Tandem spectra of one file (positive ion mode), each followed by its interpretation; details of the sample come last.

{"Spectrum": "F1", "PrecursorMz": 259.1395, "Charge": "1+", "CollisionEnergy": 35, "ms2": [[58.0648, 13, "C3H8N+"], [70.0648, 100, "C4H8N+ (C6H11N3O4 lost)"], [86.0598, 22, "C4H8NO+ (C6H11N3O3 lost)"], [127.0860, 76, "C6H11N2O+ (C4H8N2O3 lost)"], [143.8838, 13], [155.0808, 28, "C7H11N2O2+ (C3H8N2O2 lost)"], [202.7715, 11], [242.1119, 16, "C10H16N3O4+ (NH3 lost)"]]}
-> C10H19N4O4+; most likely C10H18N4O4 as [M+H]+. No structure assigned. Eluted at 10.3 min.
Candidates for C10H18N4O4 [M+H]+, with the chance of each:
  45% NCC(=O)N1CCCC1C(=O)NC(CO)C(N)=O
  55% none of these

{"Spectrum": "F2", "PrecursorMz": 189.1340, "Charge": "1+", "CollisionEnergy": 35, "ms2": [[60.0555, 22], [70.0648, 100, "C4H8N+ (C3H9N3O2 lost)"], [83.9929, 9], [106.9041, 11], [189.1344, 17, "C7H17N4O2+ (precursor)"]]}
-> The ion is C7H17N4O2+. Eluted at 10.3 min.
Candidates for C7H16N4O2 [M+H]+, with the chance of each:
  8% Arginine methyl ester, COC(=O)C(N)CCCN=C(N)N
  5% CC(=O)NC(CCCO)NC(=N)N (in silico)
  4% 3-amino-6-(diaminomethylideneamino)hexanoic acid, NC(N)=NCCCC(N)CC(=O)O
  83% none of these

{"Spectrum": "F3", "PrecursorMz": 173.0917, "Charge": "1+", "CollisionEnergy": 35, "ms2": [[70.0647, 91, "C4H8N+ (C3H5NO3 lost)"], [86.8819, 8], [115.9980, 8], [116.0701, 100, "C5H10NO2+ (C2H3NO lost)"], [120.9906, 7], [121.0464, 10], [138.0688, 8], [170.0363, 9]]}
-> The ion is C7H13N2O3+. Possibly formed in the source. Eluted at 10.3 min.

{"Spectrum": "F4", "PrecursorMz": 286.1391, "Charge": "1+", "CollisionEnergy": 35, "ms2": [[68.0491, 14, "C4H6N+"], [70.0648, 37, "C4H8N+"], [86.0596, 100, "C4H8NO+"], [116.0701, 69, "C5H10NO2+ (C7H10N2O3 lost)"], [143.0809, 30, "C6H11N2O2+ (C6H9NO3 lost)"], [160.9332, 11], [171.0757, 25, "C7H11N2O3+ (C5H9NO2 lost)"], [173.0914, 56, "C7H13N2O3+ (C5H7NO2 lost)"], [189.0867, 12, "C7H13N2O4+ (C5H7NO lost)"], [286.1384, 14, "C12H20N3O5+ (precursor)"]]}
-> The ion is C12H20N3O5+. Eluted at 10.3 min.

{"Spectrum": "F5", "PrecursorMz": 159.0761, "Charge": "1+", "CollisionEnergy": 35, "ms2": [[56.0491, 7, "C3H6N+ (C3H5NO3 lost)"], [60.0442, 5, "C2H6NO+ (C4H5NO2 lost)"], [72.0440, 37, "C3H6NO+ (C3H5NO2 lost)"], [83.0600, 95, "C4H7N2+ (C2H4O3 lost)"], [84.0440, 36, "C4H6NO+ (C2H5NO2 lost)"], [95.0601, 8, "C5H7N2+ (CH2O2 + H2O lost)"], [95.0631, 5], [96.0441, 5, "C5H6NO+ (CH5NO2 lost)"], [113.0704, 89, "C5H9N2O+ (CH2O2 lost)"], [159.0758, 100, "C6H11N2O3+ (precursor)"]]}
-> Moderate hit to 5-hydroxyectoine, CC1=NC(C(=O)O)C(O)CN1; C6H10N2O3 as [M+H]+. The formula is firmer than the structure. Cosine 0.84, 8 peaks. Eluted at 10.3 min.

{"Spectrum": "F6", "PrecursorMz": 173.0915, "Charge": "1+", "CollisionEnergy": 35, "ms2": [[53.0244, 29], [70.0648, 90, "C4H8N+ (C3H5NO3 lost)"], [79.9938, 35], [116.0699, 100, "C5H10NO2+ (C2H3NO lost)"], [136.9562, 30], [145.0384, 30]]}
-> The ion is C7H13N2O3+. Possibly formed in the source. Eluted at 10.3 min.

{"Spectrum": "F7", "PrecursorMz": 159.0760, "Charge": "1+", "CollisionEnergy": 35, "ms2": [[72.0440, 33, "C3H6NO+ (C3H5NO2 lost)"], [81.9662, 7], [83.0600, 84, "C4H7N2+ (C2H4O3 lost)"], [84.0439, 35, "C4H6NO+ (C2H5NO2 lost)"], [90.9762, 15], [102.0660, 8], [113.0704, 92, "C5H9N2O+ (CH2O2 lost)"], [159.0758, 100, "C6H11N2O3+ (precursor)"]]}
-> C6H10N2O3, seen as [M+H]+; assigned to 5-hydroxyectoine, CC1=NC(C(=O)O)C(O)CN1. Likely class: Carboxylic acids and derivatives. Eluted at 10.3 min.
Candidates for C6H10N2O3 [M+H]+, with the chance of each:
  91% 5-hydroxyectoine, CC1=NC(C(=O)O)C(O)CN1
  9% none of these

{"Spectrum": "F8", "PrecursorMz": 286.1390, "Charge": "1+", "CollisionEnergy": 35, "ms2": [[68.0492, 28, "C4H6N+"], [70.0647, 100, "C4H8N+"], [86.0596, 88, "C4H8NO+"], [115.0861, 13, "C5H11N2O+ (C7H9NO4 lost)"], [116.0701, 73, "C5H10NO2+ (C7H10N2O3 lost)"], [143.0808, 32, "C6H11N2O2+ (C6H9NO3 lost)"], [171.0757, 21, "C7H11N2O3+ (C5H9NO2 lost)"], [173.0914, 59, "C7H13N2O3+ (C5H7NO2 lost)"], [189.0863, 48, "C7H13N2O4+ (C5H7NO lost)"]]}
-> The ion is C12H20N3O5+. Eluted at 10.3 min.

{"Spectrum": "F9", "PrecursorMz": 228.1814, "Charge": "1+", "CollisionEnergy": 35, "ms2": [[53.9331, 12], [70.0648, 100, "C4H8N+ (C6H14N4O lost)"], [72.0803, 15, "C4H10N+ (C6H12N4O lost)"], [85.8788, 15], [99.8766, 13], [114.1021, 15, "C5H12N3+ (C5H10N2O lost)"], [140.0813, 28, "C6H10N3O+ (C4H12N2 lost)"], [228.1812, 56, "C10H22N5O+ (precursor)"]]}
-> C10H22N5O+; most likely C10H21N5O as [M+H]+. No structure assigned. Eluted at 10.4 min.
Candidates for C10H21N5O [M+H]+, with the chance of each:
  16% N=C(N)NCCCCNC(=O)C1CCCN1 (in silico)
  84% none of these

{"Spectrum": "F10", "PrecursorMz": 300.1658, "Charge": "1+", "CollisionEnergy": 35, "ms2": [[70.0647, 100, "C4H8N+"], [84.0439, 36, "C4H6NO+"], [89.0593, 38, "C4H9O2+"], [101.0705, 22, "C4H9N2O+ (C8H13N3O3 lost)"], [115.0859, 52, "C5H11N2O+ (C7H11N3O3 lost)"], [127.0861, 35, "C6H11N2O+ (C6H11N3O3 lost)"], [133.0854, 19, "C6H13O3+ (C6H9N5O lost)"], [168.0759, 19, "C7H10N3O2+ (C5H12N2O2 lost)"], [224.0539, 15], [283.1752, 16]]}
-> C12H22N5O4+; most likely C12H21N5O4 as [M+H]+. No structure assigned. Eluted at 10.4 min.
Candidates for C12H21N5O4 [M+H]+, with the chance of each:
  14% NC(=O)CCC(N)C(=O)NCC(=O)N1CCCC1C(N)=O (in silico)
  3% NCC(=O)NC(CCC(N)=O)C(=O)N1CCCC1C(N)=O (in silico)
  83% none of these

{"Spectrum": "F11", "PrecursorMz": 383.1924, "Charge": "1+", "CollisionEnergy": 35, "ms2": [[70.0647, 40, "C4H8N+"], [86.0595, 25, "C4H8NO+"], [114.0546, 8, "C5H8NO2+"], [114.9078, 7], [116.0700, 42, "C5H10NO2+"], [143.0809, 14, "C6H11N2O2+"], [171.0757, 19, "C7H11N2O3+"], [173.0913, 48, "C7H13N2O3+"], [286.1385, 77, "C12H20N3O5+ (C5H7NO lost)"], [383.1921, 100, "C17H27N4O6+ (precursor)"]]}
-> C17H27N4O6+; most likely C17H26N4O6 as [M+H]+. No structure assigned. Eluted at 10.4 min.
Candidates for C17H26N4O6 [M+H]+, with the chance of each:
  20% O=C(O)C1CCCN1C(=O)CNC(=O)C1CC(O)CN1C(=O)C1CCCN1 (in silico)
  80% none of these

{"Spectrum": "F12", "PrecursorMz": 285.1550, "Charge": "1+", "CollisionEnergy": 35, "ms2": [[70.0648, 100, "C4H8N+"], [86.0596, 7, "C4H8NO+ (C8H13N3O3 lost)"], [127.0860, 83, "C6H11N2O+ (C6H10N2O3 lost)"], [131.0811, 10, "C5H11N2O2+ (C7H10N2O2 lost)"], [155.0809, 31, "C7H11N2O2+ (C5H10N2O2 lost)"]]}
-> The ion is C12H21N4O4+. Possibly formed in the source. Eluted at 10.4 min.

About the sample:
Species: Homo sapiens
Instrument: Obitrap ID-X Tribrid
Decomposition stage: Skeletonised
Material: tibial bone
Method: HILIC, positive ESI, metabolomics
Time: 834 days post-mortem
Clinical group: deceased body donor
Data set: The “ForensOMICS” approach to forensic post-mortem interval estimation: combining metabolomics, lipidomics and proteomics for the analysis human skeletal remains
